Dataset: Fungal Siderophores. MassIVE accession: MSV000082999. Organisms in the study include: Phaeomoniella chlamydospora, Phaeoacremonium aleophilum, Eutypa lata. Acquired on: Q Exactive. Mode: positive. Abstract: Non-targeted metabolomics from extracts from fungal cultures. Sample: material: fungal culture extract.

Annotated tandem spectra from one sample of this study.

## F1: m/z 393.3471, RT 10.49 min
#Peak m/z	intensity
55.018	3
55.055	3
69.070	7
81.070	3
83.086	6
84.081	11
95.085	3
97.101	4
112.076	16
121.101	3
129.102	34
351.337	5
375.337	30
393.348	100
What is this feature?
The ion is C24H45N2O2+. (p = 0.99).
Peak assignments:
55.018 = C3H3O+
55.055 = C4H7+
69.070 = C5H9+
81.070 = C6H9+
83.086 = C6H11+
84.081 = C5H10N+
95.085 = C7H11+
97.101 = C7H13+
112.076 = C6H10NO+
121.101 = C9H13+
129.102 = C6H13N2O+
351.337 = C22H43N2O+
375.337 = C24H43N2O+
393.348 = C24H45N2O2+ precursor

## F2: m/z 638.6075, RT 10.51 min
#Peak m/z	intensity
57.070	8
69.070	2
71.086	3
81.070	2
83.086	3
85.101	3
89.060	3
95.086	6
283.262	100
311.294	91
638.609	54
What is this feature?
The ion is C40H80NO4+. (p = 0.95).
Peak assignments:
57.070 = C4H9+
95.086 = C7H11+
283.262 = C18H35O2+
311.294 = C20H39O2+
638.609 = C40H80NO4+ precursor

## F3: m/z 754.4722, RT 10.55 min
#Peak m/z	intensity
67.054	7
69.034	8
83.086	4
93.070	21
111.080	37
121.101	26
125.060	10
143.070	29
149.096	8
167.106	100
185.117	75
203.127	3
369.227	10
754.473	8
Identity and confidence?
Likely formula C40H64O12 ([M+NH4]+, ion C40H68NO12+). Likely class: Macrolides and analogues. (p = 1.00).
Chance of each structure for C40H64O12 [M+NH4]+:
Nonactin, CC1CC2CCC(O2)C(C)C(=O)OC(C)CC2CCC(O2)C(C)C(=O)OC(C)CC2CCC(O2)C(C)C(=O)OC(C)CC2CCC(O2)C(C)C(=O)O1, p=0.30
not listed, p=0.70
Peak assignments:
67.054 = C5H7+
69.034 = C4H5O+
83.086 = C6H11+
93.070 = C7H9+
111.080 = C7H11O+
121.101 = C9H13+
125.060 = C7H9O2+
143.070 = C7H11O3+
149.096 = C10H13O+
167.106 = C10H15O2+
185.117 = C10H17O3+
369.227 = C20H33O6+
754.473 = C40H68NO12+ precursor

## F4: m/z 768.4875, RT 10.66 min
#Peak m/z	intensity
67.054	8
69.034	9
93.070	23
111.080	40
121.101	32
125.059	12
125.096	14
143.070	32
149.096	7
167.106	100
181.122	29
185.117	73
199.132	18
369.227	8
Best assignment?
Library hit: Monactin; C41H66O12; [M+NH4]+; CCC1CC2CCC(O2)C(C)C(=O)OC(C)CC2CCC(O2)C(C)C(=O)OC(C)CC2CCC(O2)C(C)C(=O)OC(C)CC2CCC(O2)C(C)C(=O)O1.
Peak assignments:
67.054 = C5H7+
69.034 = C4H5O+
93.070 = C7H9+
111.080 = C7H11O+
121.101 = C9H13+
125.059 = C7H9O2+
125.096 = C8H13O+
143.070 = C7H11O3+
149.096 = C10H13O+
167.106 = C10H15O2+
181.122 = C11H17O2+
185.117 = C10H17O3+
199.132 = C11H19O3+
369.227 = C20H33O6+

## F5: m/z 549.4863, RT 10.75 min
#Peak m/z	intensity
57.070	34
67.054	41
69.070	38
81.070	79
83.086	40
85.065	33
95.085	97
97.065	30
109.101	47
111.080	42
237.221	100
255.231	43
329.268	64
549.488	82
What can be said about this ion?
The ion is C35H65O4+. (p = 0.94).
Peak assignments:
57.070 = C4H9+
67.054 = C5H7+
69.070 = C5H9+
81.070 = C6H9+
83.086 = C6H11+
85.065 = C5H9O+
95.085 = C7H11+
97.065 = C6H9O+
109.101 = C8H13+
111.080 = C7H11O+
237.221 = C16H29O+
255.231 = C16H31O2+
329.268 = C19H37O4+
549.488 = C35H65O4+ precursor

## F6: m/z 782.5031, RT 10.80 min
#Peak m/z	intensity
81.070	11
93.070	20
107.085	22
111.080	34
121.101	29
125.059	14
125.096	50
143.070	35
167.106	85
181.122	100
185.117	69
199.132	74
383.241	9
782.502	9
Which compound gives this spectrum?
Level 2: Dinactin | C42H68O12 | [M+NH4]+ | CCC1CC2CCC(O2)C(C)C(=O)OC(C)CC2CCC(O2)C(C)C(=O)OC(CC)CC2CCC(O2)C(C)C(=O)OC(C)CC2CCC(O2)C(C)C(=O)O1 No standard was run, so an isomer is possible.
Peak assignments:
81.070 = C6H9+
93.070 = C7H9+
107.085 = C8H11+
111.080 = C7H11O+
121.101 = C9H13+
125.059 = C7H9O2+
125.096 = C8H13O+
143.070 = C7H11O3+
167.106 = C10H15O2+
181.122 = C11H17O2+
185.117 = C10H17O3+
199.132 = C11H19O3+
383.241 = C21H35O6+
782.502 = C42H72NO12+ precursor

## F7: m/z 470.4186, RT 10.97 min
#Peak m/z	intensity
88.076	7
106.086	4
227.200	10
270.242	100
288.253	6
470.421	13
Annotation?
The ion is C28H56NO4+. Likely class: Fatty Acyls. (p = 1.00).
Peak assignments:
88.076 = C4H10NO+
106.086 = C4H12NO2+
227.200 = C14H27O2+
270.242 = C16H32NO2+
288.253 = C16H34NO3+
470.421 = C28H56NO4+ precursor

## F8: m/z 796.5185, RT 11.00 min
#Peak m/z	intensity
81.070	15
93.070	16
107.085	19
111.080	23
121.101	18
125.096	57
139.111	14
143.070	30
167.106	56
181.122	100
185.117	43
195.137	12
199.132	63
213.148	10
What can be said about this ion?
Putatively Trinactin (C43H70O12, [M+NH4]+): CCC1CC2CCC(O2)C(C)C(=O)OC(CC)CC2CCC(O2)C(C)C(=O)OC(CC)CC2CCC(O2)C(C)C(=O)OC(C)CC2CCC(O2)C(C)C(=O)O1 No standard was run, so an isomer is possible.
Peak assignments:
81.070 = C6H9+
93.070 = C7H9+
107.085 = C8H11+
111.080 = C7H11O+
121.101 = C9H13+
125.096 = C8H13O+
139.111 = C9H15O+
143.070 = C7H11O3+
167.106 = C10H15O2+
181.122 = C11H17O2+
185.117 = C10H17O3+
199.132 = C11H19O3+

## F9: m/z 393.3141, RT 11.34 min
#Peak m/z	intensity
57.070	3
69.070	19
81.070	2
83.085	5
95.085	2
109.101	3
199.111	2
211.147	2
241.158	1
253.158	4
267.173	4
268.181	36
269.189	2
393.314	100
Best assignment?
The ion is C28H41O+. (p = 0.95).
Peak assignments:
57.070 = C4H9+
69.070 = C5H9+
81.070 = C6H9+
83.085 = C6H11+
95.085 = C7H11+
109.101 = C8H13+
199.111 = C14H15O+
211.147 = C16H19+
241.158 = C17H21O+
253.158 = C18H21O+
267.173 = C19H23O+
268.181 = C19H24O+•
269.189 = C19H25O+
393.314 = C28H41O+ precursor

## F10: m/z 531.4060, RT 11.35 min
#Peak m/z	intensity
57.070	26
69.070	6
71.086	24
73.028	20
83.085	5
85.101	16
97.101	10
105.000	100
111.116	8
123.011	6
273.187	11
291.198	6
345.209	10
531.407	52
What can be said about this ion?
[M+H]+ of C30H58O5S; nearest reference CCCCCCCCCCCCOC(=O)CCSCCC(=O)OCCCCCCC(O)CCCCC, or a close isomer. The spectrum does not place double bonds or branches.
Peak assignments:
71.086 = C5H11+
73.028 = C3H5O2+
83.085 = C6H11+
85.101 = C6H13+
97.101 = C7H13+
105.000 = C3H5O2S+
111.116 = C8H15+
123.011 = C3H7O3S+
273.187 = C15H29O2S+
291.198 = C15H31O3S+
345.209 = C18H33O4S+
531.407 = C30H59O5S+ precursor

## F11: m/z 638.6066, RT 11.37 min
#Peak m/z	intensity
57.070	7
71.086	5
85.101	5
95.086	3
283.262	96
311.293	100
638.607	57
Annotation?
The ion is C40H80NO4+. (p = 0.95).
Peak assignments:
57.070 = C4H9+
71.086 = C5H11+
85.101 = C6H13+
283.262 = C18H35O2+
311.293 = C20H39O2+
638.607 = C40H80NO4+ precursor

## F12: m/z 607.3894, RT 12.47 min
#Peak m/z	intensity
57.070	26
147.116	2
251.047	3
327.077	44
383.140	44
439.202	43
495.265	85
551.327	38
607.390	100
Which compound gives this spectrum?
Likely formula C38H55O4P ([M+H]+, ion C38H56O4P+). (p = 0.97).
Chance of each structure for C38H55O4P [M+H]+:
CC(C)(C)c1ccc(OP(=O)(Oc2ccc(C(C)(C)C)cc2C(C)(C)C)Oc2ccc(C(C)(C)C)cc2C(C)(C)C)cc1 (in silico), p=0.15
(2-tert-butylphenyl) bis(2,4-ditert-butylphenyl) phosphate, CC(C)(C)c1ccc(OP(=O)(Oc2ccccc2C(C)(C)C)Oc2ccc(C(C)(C)C)cc2C(C)(C)C)c(C(C)(C)C)c1, p=0.14
not listed, p=0.71
Peak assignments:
57.070 = C4H9+
327.077 = C18H16O4P+
383.140 = C22H24O4P+
439.202 = C26H32O4P+
495.265 = C30H40O4P+
551.327 = C34H48O4P+
607.390 = C38H56O4P+ precursor
